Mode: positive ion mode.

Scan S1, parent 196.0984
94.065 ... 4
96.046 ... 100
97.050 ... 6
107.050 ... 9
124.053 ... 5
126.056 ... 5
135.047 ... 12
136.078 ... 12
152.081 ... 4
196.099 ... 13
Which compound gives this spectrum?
Ion formula C10H14NO3+; adduct and structure open. (p = 0.99). RT 0.4 min.
Assigned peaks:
- 94.065: C6H8N+ loss of C4H6O3
- 96.046: C5H6NO+ loss of C5H8O2
- 107.050: C7H7O+ loss of C3H7NO2
- 126.056: C6H8NO2+ loss of C4H6O
- 135.047: C8H7O2+ loss of C2H7NO
- 136.078: C8H10NO+ loss of C2H4O2
- 196.099: precursor

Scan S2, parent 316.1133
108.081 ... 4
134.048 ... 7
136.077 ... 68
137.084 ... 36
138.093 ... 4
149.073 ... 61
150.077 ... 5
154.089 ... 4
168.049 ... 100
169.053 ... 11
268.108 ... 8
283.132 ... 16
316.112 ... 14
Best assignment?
Neutral formula C16H17N3O2S ([M+H]+); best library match Omeprazole 4-desmethylthioether, SMILES COc1ccc2[nH]c(SCc3ncc(C)c(O)c3C)nc2c1. Compound class: Organoheterocyclic compounds / Benzimidazoles. RT 3.2 min.
Assigned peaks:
- 108.081: C7H10N+
- 136.077: C8H10NO+ (piece *Cc1ncc(C)c(O)c1C)
- 149.073: C8H9N2O+ (piece *c1nc2cc(OC)ccc2[nH]1)
- 168.049: C8H10NOS+ (piece *SCc1ncc(C)c(O)c1C)
- 268.108: C15H14N3O2+ loss of CH4S
- 316.112: precursor

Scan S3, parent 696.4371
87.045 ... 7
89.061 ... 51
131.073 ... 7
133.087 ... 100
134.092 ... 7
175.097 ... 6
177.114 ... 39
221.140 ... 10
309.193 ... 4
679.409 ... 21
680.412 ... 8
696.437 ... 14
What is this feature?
Ion formula C30H66NO16+; adduct and structure open. Class: Organooxygen compounds. (p = 0.99). RT 3.5 min.
Assigned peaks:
- 87.045: C4H7O2+
- 89.061: C4H9O2+
- 131.073: C6H11O3+
- 133.087: C6H13O3+
- 175.097: C8H15O4+
- 177.114: C8H17O4+
- 221.140: C10H21O5+
- 309.193: C14H29O7+
- 696.437: precursor

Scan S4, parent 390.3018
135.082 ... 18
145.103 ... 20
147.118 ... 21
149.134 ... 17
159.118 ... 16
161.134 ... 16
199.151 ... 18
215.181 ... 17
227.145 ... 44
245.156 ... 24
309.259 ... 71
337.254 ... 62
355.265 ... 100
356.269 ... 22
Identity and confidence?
Ion formula C24H40NO3+; adduct and structure open. Class: Steroids and steroid derivatives. (p = 0.98). RT 4.4 min.
Structure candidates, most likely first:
- CC(CCC(=O)O)C1CCC2C3=CCC4CCCCC4(C)C3CC(=O)C21C as [M+NH4]+ (in silico), p=0.07
- CC(CCC(=O)O)C1CCC2C3CCC4CC(N)CCC4(C)C3CC(=O)C12C as [M+H]+ (in silico), p=0.03
- none of these, p=0.90
Assigned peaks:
- 135.082: C9H11O+
- 145.103: C11H13+
- 147.118: C11H15+
- 149.134: C11H17+
- 159.118: C12H15+
- 161.134: C12H17+
- 199.151: C15H19+ loss of C9H21NO3
- 215.181: C16H23+ loss of C8H17NO3
- 245.156: C16H21O2+ loss of C8H19NO
- 309.259: C23H33+ loss of CH7NO3
- 337.254: C24H33O+ loss of 2 H2O + NH3
- 355.265: C24H35O2+ loss of H2O + NH3

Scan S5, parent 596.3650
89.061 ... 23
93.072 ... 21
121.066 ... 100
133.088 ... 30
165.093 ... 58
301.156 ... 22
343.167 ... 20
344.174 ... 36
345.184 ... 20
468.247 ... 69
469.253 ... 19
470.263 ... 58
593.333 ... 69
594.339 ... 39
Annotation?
Ion formula C28H54NO12+; adduct and structure open. Class: Phenol ethers. (p = 0.99). RT 4.5 min.
Assigned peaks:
- 89.061: C4H9O2+
- 93.072: C7H9+
- 121.066: C8H9O+
- 133.088: C6H13O3+
- 165.093: C10H13O2+
- 468.247: C20H38NO11+ loss of C8H16O
- 470.263: C20H40NO11+ loss of C8H14O

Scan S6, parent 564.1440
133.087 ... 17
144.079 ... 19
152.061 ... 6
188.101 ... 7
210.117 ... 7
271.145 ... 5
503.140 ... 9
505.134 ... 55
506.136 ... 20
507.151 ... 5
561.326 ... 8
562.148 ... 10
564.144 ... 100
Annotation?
No annotation. RT 4.9 min.

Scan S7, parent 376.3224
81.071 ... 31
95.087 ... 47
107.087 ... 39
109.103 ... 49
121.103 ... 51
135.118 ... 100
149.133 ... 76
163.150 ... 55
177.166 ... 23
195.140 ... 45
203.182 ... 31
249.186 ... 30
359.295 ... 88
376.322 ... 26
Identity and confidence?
Ion formula C24H42NO2+; adduct and structure open. Class: Steroids and steroid derivatives. (p = 1.00). RT 5.2 min.
Assigned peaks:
- 81.071: C6H9+
- 95.087: C7H11+
- 107.087: C8H11+
- 109.103: C8H13+
- 121.103: C9H13+
- 135.118: C10H15+
- 149.133: C11H17+
- 163.150: C12H19+
- 177.166: C13H21+ loss of C11H21NO2
- 195.140: C12H19O2+ loss of C12H23N
- 203.182: C15H23+ loss of C9H19NO2
- 249.186: C16H25O2+ loss of C8H17N
- 359.295: C24H39O2+ loss of NH3
- 376.322: precursor

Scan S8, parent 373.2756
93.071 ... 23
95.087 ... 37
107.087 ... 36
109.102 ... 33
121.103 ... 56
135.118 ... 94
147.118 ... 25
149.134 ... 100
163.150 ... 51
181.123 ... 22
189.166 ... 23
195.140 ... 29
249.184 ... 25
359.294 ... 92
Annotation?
Ion formula C24H37O3+; adduct and structure open. Class: Steroids and steroid derivatives. (p = 0.93). RT 5.2 min.
Assigned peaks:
- 93.071: C7H9+
- 95.087: C7H11+
- 107.087: C8H11+
- 109.102: C8H13+
- 121.103: C9H13+
- 135.118: C10H15+
- 147.118: C11H15+
- 149.134: C11H17+
- 163.150: C12H19+
- 181.123: C11H17O2+ loss of C13H20O
- 189.166: C14H21+ loss of C10H16O3
- 195.140: C12H19O2+ loss of C12H18O

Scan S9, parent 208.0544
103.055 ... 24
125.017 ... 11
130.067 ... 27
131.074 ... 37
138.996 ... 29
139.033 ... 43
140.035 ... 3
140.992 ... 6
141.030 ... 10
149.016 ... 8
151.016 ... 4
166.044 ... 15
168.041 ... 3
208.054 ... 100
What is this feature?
Ion C11H11ClNO+, likely [M+H]+ of C11H10ClNO; structure open. (p = 0.96). RT 5.7 min.
Assigned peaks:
- 103.055: C8H7+ loss of C3H4ClNO
- 125.017: C7H6Cl+ loss of C4H5NO
- 130.067: C9H8N+ loss of C2H3ClO
- 138.996: C7H4ClO+ loss of C4H7N
- 139.033: C8H8Cl+ loss of C3H3NO
- 149.016: C9H6Cl+ loss of C2H5NO
- 166.044: C9H9ClN+ loss of C2H2O
- 208.054: precursor

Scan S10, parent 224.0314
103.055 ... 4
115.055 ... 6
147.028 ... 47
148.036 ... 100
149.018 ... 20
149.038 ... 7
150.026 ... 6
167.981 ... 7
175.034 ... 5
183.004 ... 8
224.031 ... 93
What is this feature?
Ion formula C11H11ClNS+; adduct and structure open. (p = 0.98). RT 5.9 min.
Assigned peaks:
- 103.055: C8H7+ loss of C3H4ClNS
- 115.055: C9H7+ loss of C2H4ClNS
- 147.028: C9H7S+ loss of C2H4ClN
- 149.018: C9H6Cl+ loss of C2H5NS
- 175.034: C11H8Cl+ loss of H3NS
- 183.004: C9H8ClS+ loss of C2H3N
- 224.031: precursor

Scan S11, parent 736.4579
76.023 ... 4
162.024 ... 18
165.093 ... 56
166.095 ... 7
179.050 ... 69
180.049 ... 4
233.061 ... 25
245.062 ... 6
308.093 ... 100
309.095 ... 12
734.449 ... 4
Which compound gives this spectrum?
Ion C39H66N3O8S+, likely [M+H]+ of C39H65N3O8S; structure open. (p = 0.94). RT 8.0 min.
Assigned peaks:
- 76.023: C2H6NS+
- 162.024: C5H8NO3S+
- 165.093: C10H13O2+
- 180.049: C9H10NOS+

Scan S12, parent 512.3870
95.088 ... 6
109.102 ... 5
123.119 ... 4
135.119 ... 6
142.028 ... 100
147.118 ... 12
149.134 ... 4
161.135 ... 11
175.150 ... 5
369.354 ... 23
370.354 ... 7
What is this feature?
Ion C29H55NO4P+, likely [M+H]+ of C29H54NO4P; structure open. Class: Steroids and steroid derivatives. (p = 0.79). RT 8.0 min.
Structure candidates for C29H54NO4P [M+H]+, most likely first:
- CC(C)CCCC(C)C1CCC2C3CCC4CC(OP(=O)(O)OCCN)CCC4(C)C3CCC12C (in silico), p=0.16
- none of these, p=0.84
Assigned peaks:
- 95.088: C7H11+
- 109.102: C8H13+
- 123.119: C9H15+
- 135.119: C10H15+
- 142.028: C2H9NO4P+
- 147.118: C11H15+
- 149.134: C11H17+
- 161.135: C12H17+
- 175.150: C13H19+
- 369.354: C27H45+ loss of C2H10NO4P

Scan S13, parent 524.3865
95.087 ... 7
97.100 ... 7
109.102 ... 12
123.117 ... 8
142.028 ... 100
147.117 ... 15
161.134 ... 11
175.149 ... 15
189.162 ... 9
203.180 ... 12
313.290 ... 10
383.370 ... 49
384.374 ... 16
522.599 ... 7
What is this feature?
Ion C30H55NO4P+, likely [M+H]+ of C30H54NO4P; structure open. Class: Steroids and steroid derivatives. (p = 0.87). RT 8.3 min.
Structure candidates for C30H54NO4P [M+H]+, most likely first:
- CC(C)C(C)CCC(C)C1CCC2C3CC=C4CC(OP(=O)(O)OCCN)CCC4(C)C3CCC12C (in silico), p=0.09
- CC(C)CCCCC(C)C1CCC2C3CC=C4CC(OP(=O)(O)OCCN)CCC4(C)C3CCC12C (in silico), p=0.04
- none of these, p=0.87
Assigned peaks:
- 95.087: C7H11+
- 109.102: C8H13+
- 123.117: C9H15+
- 142.028: C2H9NO4P+
- 147.117: C11H15+
- 161.134: C12H17+
- 175.149: C13H19+
- 203.180: C15H23+
- 313.290: C23H37+
- 383.370: C28H47+ loss of C2H8NO4P

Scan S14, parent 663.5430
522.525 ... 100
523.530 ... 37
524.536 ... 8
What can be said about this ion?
Lipid PE-Cer 34:0;O2 (C36H75N2O6P, [M+H]+); chains and positions are not fixed. (p = 0.96). RT 8.4 min.
Assigned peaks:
- 522.525: C34H68NO2+ loss of C2H8NO4P

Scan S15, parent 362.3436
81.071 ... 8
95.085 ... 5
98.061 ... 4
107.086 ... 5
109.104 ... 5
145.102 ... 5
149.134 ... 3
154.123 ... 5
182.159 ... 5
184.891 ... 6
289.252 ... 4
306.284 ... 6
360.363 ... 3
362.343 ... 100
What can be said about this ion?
Ion formula probably C24H44NO+. (p = 0.90). RT 8.9 min.
Assigned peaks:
- 81.071: C6H9+
- 95.085: C7H11+
- 98.061: C5H8NO+
- 107.086: C8H11+
- 145.102: C11H13+
- 149.134: C11H17+
- 306.284: C20H36NO+ loss of C4H8
- 362.343: precursor

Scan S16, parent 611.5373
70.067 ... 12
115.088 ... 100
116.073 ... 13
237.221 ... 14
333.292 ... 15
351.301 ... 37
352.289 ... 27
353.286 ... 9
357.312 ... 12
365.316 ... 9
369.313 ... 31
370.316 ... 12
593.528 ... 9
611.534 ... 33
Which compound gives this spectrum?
Ion C36H71N2O5+, likely [M+H]+ of C36H70N2O5; structure open. Class: Carboxylic acids and derivatives. (p = 0.97). RT 8.9 min.
Structure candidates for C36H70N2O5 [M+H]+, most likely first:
- CCCCCCCCCCCCCC(CC(=O)NC(CCCN)C(=O)O)OC(=O)CCCCCCCCCCCC(C)C (in silico), p=0.08
- CCCCCCCCCCCCCCC(=O)OC(CCCCCCCCCCCCC)CC(=O)NC(CCCN)C(=O)O (in silico), p=0.03
- CC(C)CCCCCCCCCCCC(=O)OC(CCCCCCCCCCC(C)C)CC(=O)NC(CCCN)C(=O)O (in silico), p=0.03
- none of these, p=0.86
Assigned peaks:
- 70.067: C4H8N+
- 115.088: C5H11N2O+
- 116.073: C5H10NO2+
- 237.221: C16H29O+
- 333.292: C21H37N2O+
- 351.301: C21H39N2O2+
- 352.289: C21H38NO3+
- 353.286: C20H37N2O3+
- 357.312: C20H41N2O3+
- 369.313: C21H41N2O3+
- 593.528: C36H69N2O4+ loss of H2O
- 611.534: precursor

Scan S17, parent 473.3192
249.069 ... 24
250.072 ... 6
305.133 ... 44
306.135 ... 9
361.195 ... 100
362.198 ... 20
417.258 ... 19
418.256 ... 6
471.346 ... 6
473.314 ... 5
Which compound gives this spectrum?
Ion C29H46O3P+, likely [M+H]+ of C29H45O3P; structure open. Class: Benzene and substituted derivatives. (p = 0.94). RT 9.0 min.
Structure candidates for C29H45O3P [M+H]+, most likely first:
- CC(C)(C)c1ccc(OP(C)(=O)Oc2ccc(C(C)(C)C)cc2C(C)(C)C)c(C(C)(C)C)c1, p=0.25
- bis(2,4-ditert-butylphenyl) methyl phosphite, COP(Oc1ccc(C(C)(C)C)cc1C(C)(C)C)Oc1ccc(C(C)(C)C)cc1C(C)(C)C, p=0.14
- Cc1cc(C(C)(C)C)c(OP(O)Oc2ccc(C(C)(C)C)cc2C(C)(C)C)c(C(C)(C)C)c1, p=0.11
- none of these, p=0.50
Assigned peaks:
- 249.069: C13H14O3P+
- 305.133: C17H22O3P+ loss of C12H24
- 361.195: C21H30O3P+ loss of C8H16
- 417.258: C25H38O3P+ loss of C4H8

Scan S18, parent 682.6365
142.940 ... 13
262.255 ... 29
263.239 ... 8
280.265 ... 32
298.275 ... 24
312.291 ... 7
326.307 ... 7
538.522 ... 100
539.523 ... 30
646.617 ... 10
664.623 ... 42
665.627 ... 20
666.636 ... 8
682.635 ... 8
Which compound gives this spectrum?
Ion C42H84NO5+, likely [M+H]+ of C42H83NO5; structure open. Class: Sphingolipids. (p = 0.96). RT 9.5 min.
Assigned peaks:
- 262.255: C18H32N+
- 263.239: C18H31O+
- 280.265: C18H34NO+
- 298.275: C18H36NO2+
- 312.291: C19H38NO2+
- 326.307: C20H40NO2+
- 538.522: C34H68NO3+ loss of C8H16O2
- 646.617: C42H80NO3+ loss of 2 H2O
- 682.635: precursor

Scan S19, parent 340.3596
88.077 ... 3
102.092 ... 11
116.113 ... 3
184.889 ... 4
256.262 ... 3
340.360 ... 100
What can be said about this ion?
Ion formula C22H46NO+; adduct and structure open. Class: Fatty Acyls. (p = 0.97). RT 9.6 min.
Structure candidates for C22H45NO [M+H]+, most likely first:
- Docosanamide, CCCCCCCCCCCCCCCCCCCCCC(N)=O, p=0.23
- N-hexylhexadecanamide, CCCCCCCCCCCCCCCC(=O)NCCCCCC, p=0.07
- none of these, p=0.70
Assigned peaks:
- 88.077: C4H10NO+
- 102.092: C5H12NO+
- 340.360: precursor

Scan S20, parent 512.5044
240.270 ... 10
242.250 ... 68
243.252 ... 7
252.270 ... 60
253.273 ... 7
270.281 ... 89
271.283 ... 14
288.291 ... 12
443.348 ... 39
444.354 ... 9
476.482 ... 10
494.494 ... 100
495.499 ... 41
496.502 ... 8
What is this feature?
Ion C32H66NO3+, likely [M+H]+ of C32H65NO3; structure open. Class: Sphingolipids. (p = 0.98). RT 10.0 min.
Assigned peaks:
- 240.270: C16H34N+
- 242.250: C15H32NO+
- 252.270: C17H34N+
- 270.281: C17H36NO+
- 288.291: C17H38NO2+
- 494.494: C32H64NO2+ loss of H2O

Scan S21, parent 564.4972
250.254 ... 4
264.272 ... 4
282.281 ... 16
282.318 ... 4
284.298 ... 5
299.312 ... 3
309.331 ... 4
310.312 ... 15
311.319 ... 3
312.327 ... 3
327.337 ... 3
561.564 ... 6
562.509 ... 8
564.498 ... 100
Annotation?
Lipid Cer 33:0;O3 (C33H67NO4, [M+Na]+); chains and positions are not fixed. Another ion of the same compound would help confirm this. (p = 0.93). RT 10.1 min.
Assigned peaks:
- 264.272: C18H34N+
- 282.281: C18H36NO+
- 282.318: C19H40N+
- 284.298: C18H38NO+
- 310.312: C20H40NO+
- 312.327: C20H42NO+
- 564.498: precursor

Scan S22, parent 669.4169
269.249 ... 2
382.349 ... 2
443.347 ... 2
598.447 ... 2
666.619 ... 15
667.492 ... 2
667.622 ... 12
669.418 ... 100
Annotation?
Unassigned. RT 10.2 min.

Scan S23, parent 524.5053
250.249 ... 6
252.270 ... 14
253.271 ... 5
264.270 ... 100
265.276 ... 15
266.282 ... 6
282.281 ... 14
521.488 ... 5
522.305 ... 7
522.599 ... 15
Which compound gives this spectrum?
Level 3: Cer 18:1;O2/15:0 | C33H65NO3 | [M+H]+. RT 10.2 min.
Assigned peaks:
- 252.270: C17H34N+
- 264.270: C18H34N+
- 282.281: C18H36NO+

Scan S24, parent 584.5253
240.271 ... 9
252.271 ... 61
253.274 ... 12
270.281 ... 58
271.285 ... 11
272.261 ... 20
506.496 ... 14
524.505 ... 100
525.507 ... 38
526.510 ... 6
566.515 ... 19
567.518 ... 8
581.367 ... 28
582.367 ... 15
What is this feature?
Ion formula C35H70NO5+; adduct and structure open. (p = 1.00). RT 10.5 min.
Assigned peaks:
- 240.271: C16H34N+
- 252.271: C17H34N+
- 270.281: C17H36NO+
- 272.261: C16H34NO2+
- 506.496: C33H64NO2+ loss of C2H6O3
- 524.505: C33H66NO3+ loss of C2H4O2
- 566.515: C35H68NO4+ loss of H2O

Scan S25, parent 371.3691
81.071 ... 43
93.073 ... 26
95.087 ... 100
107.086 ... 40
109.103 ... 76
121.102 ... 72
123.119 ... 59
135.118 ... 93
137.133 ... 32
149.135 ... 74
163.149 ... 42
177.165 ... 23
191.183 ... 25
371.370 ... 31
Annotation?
Ion formula C27H47+; adduct and structure open. Class: Steroids and steroid derivatives. (p = 1.00). RT 10.5 min.
Assigned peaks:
- 81.071: C6H9+
- 95.087: C7H11+
- 107.086: C8H11+
- 109.103: C8H13+
- 121.102: C9H13+
- 123.119: C9H15+
- 135.118: C10H15+
- 137.133: C10H17+
- 149.135: C11H17+
- 163.149: C12H19+
- 177.165: C13H21+ loss of C14H26
- 191.183: C14H23+ loss of C13H24
- 371.370: precursor

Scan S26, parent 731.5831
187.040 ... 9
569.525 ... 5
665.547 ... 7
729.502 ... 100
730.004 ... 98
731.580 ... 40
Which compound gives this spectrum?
No confident match or formula. RT 11.4 min.

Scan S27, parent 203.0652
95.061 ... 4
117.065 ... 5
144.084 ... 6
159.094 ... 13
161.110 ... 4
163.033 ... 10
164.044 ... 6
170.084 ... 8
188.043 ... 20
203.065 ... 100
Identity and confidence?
Ion C11H11N2S+, likely [M+H]+ of C11H10N2S; structure open. Class: Benzimidazoles. (p = 0.80). RT 12.0 min.
Structure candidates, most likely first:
- 1,6-dimethyl-[1,3]thiazolo[3,2-a]benzimidazole, Cc1ccc2c(c1)nc1scc(C)n12 as [M+H]+, p=0.27
- 1,4-dimethyl-[1,3]thiazolo[3,2-a]benzimidazol-4-ium, Cc1csc2n1c1ccccc1[n+]2C as [M]+, p=0.15
- Cc1ccc2nc3scc(C)n3c2c1 as [M+H]+ (in silico), p=0.10
- none of these, p=0.48
Assigned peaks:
- 95.061: C5H7N2+ loss of C6H4S
- 159.094: C10H11N2+ loss of CS
- 163.033: C8H7N2S+ loss of C3H4
- 203.065: precursor

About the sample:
Source: Homo sapiens
Instrument: maXis
Preparation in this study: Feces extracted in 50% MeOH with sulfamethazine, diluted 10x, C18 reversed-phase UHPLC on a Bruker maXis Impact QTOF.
Treatment: no buffer
Extract: 50% methanol
Clinical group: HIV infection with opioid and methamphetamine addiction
Method: C18 RP-UHPLC, Bruker maXis Impact
Material: feces
Project: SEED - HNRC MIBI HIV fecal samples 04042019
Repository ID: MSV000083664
